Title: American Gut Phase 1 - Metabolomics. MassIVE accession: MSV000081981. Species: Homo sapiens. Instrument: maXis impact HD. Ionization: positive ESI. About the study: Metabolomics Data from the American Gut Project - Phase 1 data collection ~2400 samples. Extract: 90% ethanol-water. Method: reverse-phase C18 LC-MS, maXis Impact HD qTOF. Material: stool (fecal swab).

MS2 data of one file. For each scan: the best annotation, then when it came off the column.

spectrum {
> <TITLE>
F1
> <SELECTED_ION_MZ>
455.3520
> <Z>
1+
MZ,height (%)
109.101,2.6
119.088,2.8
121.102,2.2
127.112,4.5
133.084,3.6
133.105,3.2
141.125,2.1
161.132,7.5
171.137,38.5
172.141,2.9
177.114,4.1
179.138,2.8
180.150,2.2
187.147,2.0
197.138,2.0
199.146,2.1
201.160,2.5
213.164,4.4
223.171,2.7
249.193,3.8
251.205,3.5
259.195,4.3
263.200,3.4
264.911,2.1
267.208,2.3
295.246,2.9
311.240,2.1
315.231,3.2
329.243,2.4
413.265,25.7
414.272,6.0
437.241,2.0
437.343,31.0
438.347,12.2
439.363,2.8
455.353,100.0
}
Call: The ion is C30H47O3+. RT = 5.1 min.
Annotated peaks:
  m/z 455.353 precursor
  m/z 437.343 C30H45O2+ loss of H2O
  m/z 315.231 C21H31O2+
  m/z 263.200 C17H27O2+
  m/z 213.164 C16H21+
  m/z 187.147 C14H19+
  m/z 171.137 C10H19O2+
  m/z 161.132 C12H17+
  m/z 127.112 C8H15O+
  m/z 109.101 C8H13+

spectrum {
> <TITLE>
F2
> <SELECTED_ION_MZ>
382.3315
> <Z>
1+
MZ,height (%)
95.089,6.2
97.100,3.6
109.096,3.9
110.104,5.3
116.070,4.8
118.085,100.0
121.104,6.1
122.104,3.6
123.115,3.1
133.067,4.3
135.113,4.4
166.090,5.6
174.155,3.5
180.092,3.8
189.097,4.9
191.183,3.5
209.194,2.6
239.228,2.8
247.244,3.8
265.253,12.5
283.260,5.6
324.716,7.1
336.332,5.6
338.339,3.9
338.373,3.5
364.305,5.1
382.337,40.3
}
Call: Likely formula C23H43NO3 ([M+H]+, ion C23H44NO3+). Likely class: Carboxylic acids and derivatives. RT = 7.5 min.
Annotated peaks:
  m/z 265.253 C18H33O+
  m/z 118.085 C5H12NO2+
  m/z 116.070 C5H10NO2+

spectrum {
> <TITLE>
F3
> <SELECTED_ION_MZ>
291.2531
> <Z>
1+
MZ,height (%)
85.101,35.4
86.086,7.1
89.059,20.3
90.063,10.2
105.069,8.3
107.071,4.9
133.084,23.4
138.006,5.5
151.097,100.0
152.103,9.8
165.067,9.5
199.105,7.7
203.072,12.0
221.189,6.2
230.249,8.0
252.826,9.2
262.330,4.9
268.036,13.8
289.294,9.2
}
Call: Likely formula C16H34O4 ([M+H]+, ion C16H35O4+). Likely class: Organooxygen compounds. RT = 5.9 min.
Possible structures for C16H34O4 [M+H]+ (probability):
  2-[2-(2-decoxyethoxy)ethoxy]ethanol, CCCCCCCCCCOCCOCCOCCO: 0.30
  2-[2-[2-(3-methylnonoxy)ethoxy]ethoxy]ethanol, CCCCCCC(C)CCOCCOCCOCCO: 0.06
  2-[2-[2-(2-methylnonoxy)ethoxy]ethoxy]ethanol, CCCCCCCC(C)COCCOCCOCCO: 0.05
  other: 0.59
Annotated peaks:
  m/z 221.189 C15H25O+ loss of CH10O3
  m/z 151.097 C6H15O4+
  m/z 107.071 C4H11O3+
  m/z 105.069 C8H9+
  m/z 85.101 C6H13+

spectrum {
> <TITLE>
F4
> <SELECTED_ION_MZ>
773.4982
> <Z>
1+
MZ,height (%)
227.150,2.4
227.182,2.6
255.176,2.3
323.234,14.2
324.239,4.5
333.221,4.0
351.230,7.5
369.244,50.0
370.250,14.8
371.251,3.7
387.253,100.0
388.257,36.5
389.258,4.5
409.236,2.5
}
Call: The ion is C48H69O8+. Likely class: Steroids and steroid derivatives. RT = 4.7 min.
Annotated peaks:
  m/z 387.253 C24H35O4+
  m/z 369.244 C24H33O3+
  m/z 351.230 C24H31O2+
  m/z 333.221 C24H29O+
  m/z 323.234 C23H31O+

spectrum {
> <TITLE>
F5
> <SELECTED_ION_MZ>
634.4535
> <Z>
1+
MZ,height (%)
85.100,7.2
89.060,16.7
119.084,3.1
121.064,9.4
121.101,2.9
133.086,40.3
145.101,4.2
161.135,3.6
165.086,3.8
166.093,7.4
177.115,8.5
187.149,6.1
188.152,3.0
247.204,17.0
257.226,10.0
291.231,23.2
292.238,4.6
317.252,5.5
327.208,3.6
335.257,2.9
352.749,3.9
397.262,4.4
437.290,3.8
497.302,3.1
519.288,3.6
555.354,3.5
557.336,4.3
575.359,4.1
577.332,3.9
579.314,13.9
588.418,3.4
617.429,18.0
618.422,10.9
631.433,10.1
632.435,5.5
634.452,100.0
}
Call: The ion is C33H64NO10+. RT = 6.4 min.
Annotated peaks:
  m/z 634.452 precursor
  m/z 618.422 C32H60NO10+ loss of CH4
  m/z 617.429 C33H61O10+ loss of NH3
  m/z 335.257 C21H35O3+
  m/z 292.238 C19H32O2+•
  m/z 291.231 C19H31O2+
  m/z 257.226 C19H29+
  m/z 177.115 C11H15NO+•
  m/z 145.101 C11H13+
  m/z 133.086 C6H13O3+
  m/z 121.101 C9H13+
  m/z 121.064 C8H9O+
  m/z 89.060 C4H9O2+
  m/z 85.100 C6H13+

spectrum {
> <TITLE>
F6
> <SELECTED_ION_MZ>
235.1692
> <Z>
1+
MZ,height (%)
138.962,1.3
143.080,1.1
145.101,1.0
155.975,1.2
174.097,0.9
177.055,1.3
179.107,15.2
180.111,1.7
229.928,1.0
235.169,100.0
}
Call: The ion is C15H23O2+. RT = 5.9 min.
Annotated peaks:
  m/z 235.169 precursor
  m/z 179.107 C11H15O2+ loss of C4H8
  m/z 145.101 C11H13+ loss of C4H10O2

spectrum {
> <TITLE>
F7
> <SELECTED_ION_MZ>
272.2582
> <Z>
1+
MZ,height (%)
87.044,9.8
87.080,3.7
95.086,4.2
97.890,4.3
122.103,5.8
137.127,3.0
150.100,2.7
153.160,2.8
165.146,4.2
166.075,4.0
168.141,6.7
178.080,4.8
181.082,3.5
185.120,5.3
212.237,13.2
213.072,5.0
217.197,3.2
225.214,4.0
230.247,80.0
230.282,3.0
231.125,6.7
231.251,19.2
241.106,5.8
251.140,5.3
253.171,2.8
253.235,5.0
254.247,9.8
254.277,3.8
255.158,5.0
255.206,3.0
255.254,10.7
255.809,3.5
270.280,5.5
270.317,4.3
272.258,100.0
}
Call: The ion is C16H34NO2+. RT = 6.0 min.
Annotated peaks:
  m/z 272.258 precursor
  m/z 254.247 C16H32NO+ loss of H2O
  m/z 230.247 C14H32NO+ loss of C2H2O
  m/z 212.237 C14H30N+ loss of C2H4O2
  m/z 95.086 C7H11+
  m/z 87.080 C5H11O+
  m/z 87.044 C4H7O2+

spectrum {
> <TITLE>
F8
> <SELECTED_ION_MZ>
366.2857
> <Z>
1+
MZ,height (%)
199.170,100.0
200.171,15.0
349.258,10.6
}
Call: Likely formula C18H36O6 ([M+NH4]+, ion C18H40NO6+). Likely class: Fatty Acyls. RT = 5.6 min.
Possible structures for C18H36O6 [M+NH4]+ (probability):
  2-[2-[2-(2-hydroxyethoxy)ethoxy]ethoxy]ethyl decanoate, CCCCCCCCCC(=O)OCCOCCOCCOCCO: 0.43
  other: 0.57
Annotated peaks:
  m/z 349.258 C18H37O6+ loss of NH3
  m/z 199.170 C12H23O2+

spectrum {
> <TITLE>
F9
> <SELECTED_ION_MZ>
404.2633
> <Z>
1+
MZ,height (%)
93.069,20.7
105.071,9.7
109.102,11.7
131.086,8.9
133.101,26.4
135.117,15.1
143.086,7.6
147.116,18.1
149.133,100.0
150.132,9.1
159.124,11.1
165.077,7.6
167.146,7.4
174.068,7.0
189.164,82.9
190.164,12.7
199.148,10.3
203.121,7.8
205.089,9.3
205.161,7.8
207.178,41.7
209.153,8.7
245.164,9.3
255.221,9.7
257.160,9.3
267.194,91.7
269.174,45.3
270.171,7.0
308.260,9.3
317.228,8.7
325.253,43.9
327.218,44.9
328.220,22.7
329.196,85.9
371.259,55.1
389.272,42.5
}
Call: Likely formula C20H34O7 ([M+NH4]+, ion C20H38NO7+). RT = 5.2 min.
Annotated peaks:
  m/z 329.196 C17H29O6+ loss of C3H9NO
  m/z 327.218 C18H31O5+ loss of C2H7NO2
  m/z 308.260 C19H34NO2+ loss of CH4O5
  m/z 269.174 C15H25O4+
  m/z 267.194 C16H27O3+
  m/z 209.153 C13H21O2+
  m/z 199.148 C15H19+
  m/z 189.164 C14H21+
  m/z 149.133 C11H17+
  m/z 147.116 C11H15+
  m/z 143.086 C11H11+
  m/z 135.117 C10H15+
  m/z 133.101 C10H13+
  m/z 131.086 C10H11+

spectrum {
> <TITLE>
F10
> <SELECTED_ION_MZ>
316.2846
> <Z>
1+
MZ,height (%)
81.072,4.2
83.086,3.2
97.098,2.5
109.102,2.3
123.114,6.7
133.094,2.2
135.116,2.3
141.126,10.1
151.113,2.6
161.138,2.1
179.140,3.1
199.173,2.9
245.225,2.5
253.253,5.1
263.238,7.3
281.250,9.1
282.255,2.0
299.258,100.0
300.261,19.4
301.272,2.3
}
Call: Likely formula C18H34O3 ([M+NH4]+, ion C18H38NO3+). Likely class: Fatty Acyls. RT = 6.6 min.
Possible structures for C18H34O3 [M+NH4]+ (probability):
  10-Oxooctadecanoic acid, CCCCCCCCC(=O)CCCCCCCCC(=O)O: 0.28
  FA 18:1+1O, CCCCCCCCC1OC1CCCCCCCC(=O)O: 0.05
  other: 0.67
Annotated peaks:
  m/z 299.258 C18H35O3+ loss of NH3
  m/z 263.238 C18H31O+ loss of 2 H2O + NH3
  m/z 253.253 C17H33O+ loss of CH5NO2
  m/z 141.126 C9H17O+
